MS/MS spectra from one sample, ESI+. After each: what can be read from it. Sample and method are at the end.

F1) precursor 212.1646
212.1647 63 C12H22NO2+ (precursor)
195.1381 55 C12H19O2+ (loss of NH3)
177.1279 11 C12H17O+ (loss of H2O + NH3)
170.1182 4 C9H16NO2+ (loss of C3H6)
167.1544 4
159.1167 6 C12H15+ (loss of 2 H2O + NH3)
149.1332 7 C11H17+ (loss of CH5NO2)
141.1392 7
135.1170 5 C10H15+ (loss of C2H7NO2)
131.0856 5 C10H11+ (loss of C2H11NO2)
126.1278 5 C8H16N+ (loss of C4H6O2)
121.1013 5 C9H13+ (loss of C3H9NO2)
117.0696 5 C9H9+ (loss of C3H13NO2)
109.1013 15 C8H13+
107.0857 8 C8H11+
97.1010 4 C7H13+
97.0649 100 C6H9O+
96.0808 5 C6H10N+
93.0699 6 C7H9+
87.0441 12 C4H7O2+
85.0648 4 C5H9O+
81.0700 5 C6H9+
Call: The ion is C12H22NO2+. Confidence 0.99. Retention 255 s.

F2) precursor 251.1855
251.1855 21 C12H27O5+ (precursor)
175.1335 12 C9H19O3+ (loss of C3H8O2)
135.1015 5 C6H15O3+
117.0911 100 C6H13O2+
99.0804 5 C6H11O+
80.9482 5
Call: Ion C12H27O5+, likely [M+H]+ of C12H26O5; structure open. Likely class: Organooxygen compounds. Confidence 0.98. Retention 259 s.
Structure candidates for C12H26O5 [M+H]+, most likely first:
  0.29 CC(O)COCC(C)OC(C)COCC(C)O
  0.18 Tetrapropylene glycol, CC(O)COC(C)COC(C)COC(C)CO
  0.17 CC(O)COC(C)COCC(C)OCC(C)O
  0.09 1-[2-[2-(2-hydroxypropoxy)propoxy]propoxy]propan-2-ol, CC(O)COCC(C)OCC(C)OCC(C)O
  0.09 3-[3-[3-(3-hydroxypropoxy)propoxy]propoxy]propan-1-ol, OCCCOCCCOCCCOCCCO
  0.18 not listed

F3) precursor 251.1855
251.1855 22 C12H27O5+ (precursor)
175.1331 16 C9H19O3+ (loss of C3H8O2)
117.0912 100 C6H13O2+
99.0805 6 C6H11O+
Call: The ion is C12H27O5+. Likely class: Organooxygen compounds. Confidence 1.00. Retention 265 s.

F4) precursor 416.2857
399.2595 15 C18H39O9+ (loss of NH3)
191.1282 8 C9H19O4+
177.1122 20 C8H17O4+
147.1020 16 C7H15O3+
133.0861 77 C6H13O3+
103.0755 9 C5H11O2+
89.0599 100 C4H9O2+
87.0443 12 C4H7O2+
80.9479 4
Call: Ion C18H42NO9+, likely [M+NH4]+ of C18H38O9; structure open. Likely class: Organooxygen compounds. Confidence 0.98. Retention 262 s.
Structure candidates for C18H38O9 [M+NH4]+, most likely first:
  0.13 CC(O)COC(C)COCCOCCOCCOCCOCCOCCO (in silico)
  0.05 COCCOCCOCCOCCOCCOCCOCCOCCCO
  0.05 COCCOCCOCCOCCOCCOCCOCCOCCOC
  0.03 CC(CO)OCC(C)OCCOCCOCCOCCOCCOCCO (in silico)
  0.74 not listed

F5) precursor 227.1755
227.1758 52 C12H23N2O2+ (precursor)
213.0762 6
209.1653 35 C12H21N2O+ (loss of H2O)
153.0546 12
100.1122 100 C6H14N+
90.9768 13
83.0860 4 C6H11+
Call: The ion is C12H23N2O2+. Confidence 1.00. Retention 259 s.

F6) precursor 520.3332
503.3067 9 C22H47O12+ (loss of NH3)
177.1124 18 C8H17O4+ from *CCOCCOCCOCCO
133.0861 75 C6H13O3+ from *CCOCCOCCO
131.0708 5 C6H11O3+
89.0598 100 C4H9O2+ from *CCOCCO
87.0442 9 C4H7O2+
Call: C22H46O12, seen as [M+NH4]+. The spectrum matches undecaethylene glycol, OCCOCCOCCOCCOCCOCCOCCOCCOCCOCCOCCO (MSI level 2). Regioisomers cannot be ruled out by MS2. Compound class: Organooxygen compounds. Retention 250 s.

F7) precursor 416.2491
416.2479 9 C17H38NO10+ (precursor)
399.2220 13 C17H35O10+ (loss of NH3)
381.2120 12 C17H33O9+ (loss of H2O + NH3)
371.2286 11 C16H35O9+ (loss of CH3NO)
341.2145 4
314.7826 4
314.7535 4
314.7214 5
235.1185 4
207.1232 5 C9H19O5+
205.1073 7 C9H17O5+
191.0914 4 C8H15O5+
177.1127 17 C8H17O4+
161.0810 11 C7H13O4+
147.1018 36 C7H15O3+
147.0653 13 C6H11O4+
133.0860 57 C6H13O3+
131.0705 5 C6H11O3+
117.0547 64 C5H9O3+
103.0755 100 C5H11O2+
103.0391 69 C4H7O3+
89.0598 78 C4H9O2+
87.0443 13 C4H7O2+
Call: Ion C17H38NO10+, likely [M+NH4]+ of C17H34O10; structure open. Confidence 0.96. Retention 247 s.

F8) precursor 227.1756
227.1759 50 C12H23N2O2+ (precursor)
209.1651 34 C12H21N2O+ (loss of H2O)
100.1122 100 C6H14N+
90.9768 12
83.0857 4 C6H11+
Call: The ion is C12H23N2O2+. Confidence 1.00. Retention 267 s.

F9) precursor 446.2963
429.2701 20 C19H41O10+ (loss of NH3)
177.1124 15 C8H17O4+
147.1018 35 C7H15O3+
133.0861 61 C6H13O3+
103.0755 100 C5H11O2+
89.0599 82 C4H9O2+
87.0443 5 C4H7O2+
Call: Ion C19H44NO10+, likely [M+NH4]+ of C19H40O10; structure open. Confidence 0.98. Retention 254 s.
Structure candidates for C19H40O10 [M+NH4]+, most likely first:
  0.50 nonaethylene glycol monomethyl ether, COCCOCCOCCOCCOCCOCCOCCOCCOCCO
  0.50 not listed

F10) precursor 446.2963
429.2702 11 C19H41O10+ (loss of NH3)
221.1392 4 C10H21O5+
177.1123 20 C8H17O4+
133.0861 76 C6H13O3+
89.0599 100 C4H9O2+
87.0443 9 C4H7O2+
Call: Ion C19H44NO10+, likely [M+NH4]+ of C19H40O10; structure open. Likely class: Organooxygen compounds. Confidence 0.99. Retention 249 s.
Structure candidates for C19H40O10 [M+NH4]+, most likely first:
  0.27 CC(O)COCCOCCOCCOCCOCCOCCOCCOCCO
  0.09 CC(CO)OCCOCCOCCOCCOCCOCCOCCOCCO (in silico)
  0.07 nonaethylene glycol monomethyl ether, COCCOCCOCCOCCOCCOCCOCCOCCOCCO
  0.04 OCCCOCCOCCOCCOCCOCCOCCOCCOCCO (in silico)
  0.53 not listed

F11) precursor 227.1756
227.1758 50 C12H23N2O2+ (precursor)
213.0756 6
209.1651 32 C12H21N2O+ (loss of H2O)
153.0547 12
100.1122 100 C6H14N+
90.9768 12
Call: The ion is C12H23N2O2+. Confidence 1.00. Retention 252 s.

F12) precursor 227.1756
227.1757 52 C12H23N2O2+ (precursor)
209.1652 34 C12H21N2O+ (loss of H2O)
209.1180 5
100.1122 100 C6H14N+
90.9768 12
83.0859 5 C6H11+
Call: The ion is C12H23N2O2+. Confidence 1.00. Retention 247 s.

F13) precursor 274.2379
274.2381 100 C15H32NO3+ (precursor)
256.2275 17 C15H30NO2+ (loss of H2O)
239.1282 1
109.1013 2 C8H13+
106.0864 15 C4H12NO2+
95.0857 5 C7H11+
88.0759 10 C4H10NO+
83.0858 1 C6H11+
81.0701 1 C6H9+
Call: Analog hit: Thr-C11:0 | CCCCCCCCCCC(=O)NC(C(=O)O)C(C)O | [M+H]+ | delta -13.9793 | +H2 -O. That gives C15H31NO3 ([M+H]+). The formula is firmer than the structure. Retention 254 s.

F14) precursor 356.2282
339.2024 7 C15H31O8+ (loss of NH3)
253.1652 6 C11H25O6+
219.1222 4
177.1127 10 C8H17O4+
175.0965 24 C8H15O4+
147.1019 4 C7H15O3+
140.1432 8
133.0860 32 C6H13O3+
131.0704 39 C6H11O3+
123.1172 5 C9H15+
117.0552 6 C5H9O3+
113.0598 6 C6H9O2+
103.0755 12 C5H11O2+
103.0390 8 C4H7O3+
89.0599 56 C4H9O2+
87.0443 100 C4H7O2+
80.9483 5
Call: The ion is C15H34NO8+. Confidence 0.97. Retention 252 s.

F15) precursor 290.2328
290.2329 100 C15H32NO4+ (precursor)
272.2223 8 C15H30NO3+ (loss of H2O)
149.1327 2 C11H17+
107.0856 1 C8H11+
106.0864 19 C4H12NO2+
88.0759 10 C4H10NO+
83.0858 2 C6H11+
Call: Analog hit: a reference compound | O=C(CCCCCCCCCO)N(CCO)CCO | [M+H]+ | delta +14.0157 | +CH2. Formula C15H31NO4, [M+H]+. Reads as one more CH2 (methylated form or homolog). Treat the relationship as a lead only. Retention 255 s.

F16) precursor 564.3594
547.3328 7 C24H51O13+ (loss of NH3)
177.1124 14 C8H17O4+ from *CCOCCOCCOCCO
133.0861 59 C6H13O3+ from *CCOCCOCCO
89.0599 100 C4H9O2+ from *CCOCCO
87.0443 11 C4H7O2+
Call: Neutral formula C24H50O13 ([M+NH4]+); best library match dodecaethylene glycol, SMILES OCCOCCOCCOCCOCCOCCOCCOCCOCCOCCOCCOCCO. (Organic oxygen compounds > Organooxygen compounds). Retention 251 s.

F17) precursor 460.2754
460.2787 9 C19H42NO11+ (precursor)
443.2495 13 C19H39O11+ (loss of NH3)
425.2383 5 C19H37O10+ (loss of H2O + NH3)
415.2548 9 C18H39O10+ (loss of CH3NO)
377.7674 4
249.1339 6 C11H21O6+
205.1069 10 C9H17O5+
201.7967 4
177.1120 13 C8H17O4+
161.0811 12 C7H13O4+
147.1017 28 C7H15O3+
147.0654 11 C6H11O4+
133.0861 60 C6H13O3+
117.0546 62 C5H9O3+
103.0755 100 C5H11O2+
103.0390 69 C4H7O3+
89.0598 81 C4H9O2+
87.0444 19 C4H7O2+
80.9482 7
Call: Ion C19H42NO11+, likely [M+NH4]+ of C19H38O11; structure open. Confidence 0.96. Retention 260 s.
Structure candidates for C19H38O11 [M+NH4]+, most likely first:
  0.11 O=C(O)CCOCCOCCOCCOCCOCCOCCOCCOCCO
  0.09 COC(=O)COCCOCCOCCOCCOCCOCCOCCOCCO
  0.80 not listed

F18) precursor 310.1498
275.1123 14 C12H19O7+ (loss of H2O + NH3)
233.1022 38 C10H17O6+ (loss of C2H7NO2)
191.0914 7 C8H15O5+
173.0810 9 C8H13O4+
159.0654 79 C7H11O4+
117.0548 100 C5H9O3+
113.0599 6 C6H9O2+
Call: Ion C12H24NO8+, likely [M+NH4]+ of C12H20O8; structure open. Likely class: Glycerolipids. Confidence 0.99. Retention 267 s.
Structure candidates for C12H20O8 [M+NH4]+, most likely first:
  0.23 [3-(2,3-diacetyloxypropoxy)-2-hydroxypropyl] acetate, CC(=O)OCC(O)COCC(COC(C)=O)OC(C)=O
  0.21 CC(=O)OCC(COCC(CO)OC(C)=O)OC(C)=O
  0.56 not listed

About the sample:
Source given for the study: Ocean Environmental Samples
Acquired on: Q Exactive
Study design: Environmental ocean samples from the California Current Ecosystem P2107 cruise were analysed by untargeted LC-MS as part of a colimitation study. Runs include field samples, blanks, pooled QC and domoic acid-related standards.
This injection: method: Q Exactive
Title: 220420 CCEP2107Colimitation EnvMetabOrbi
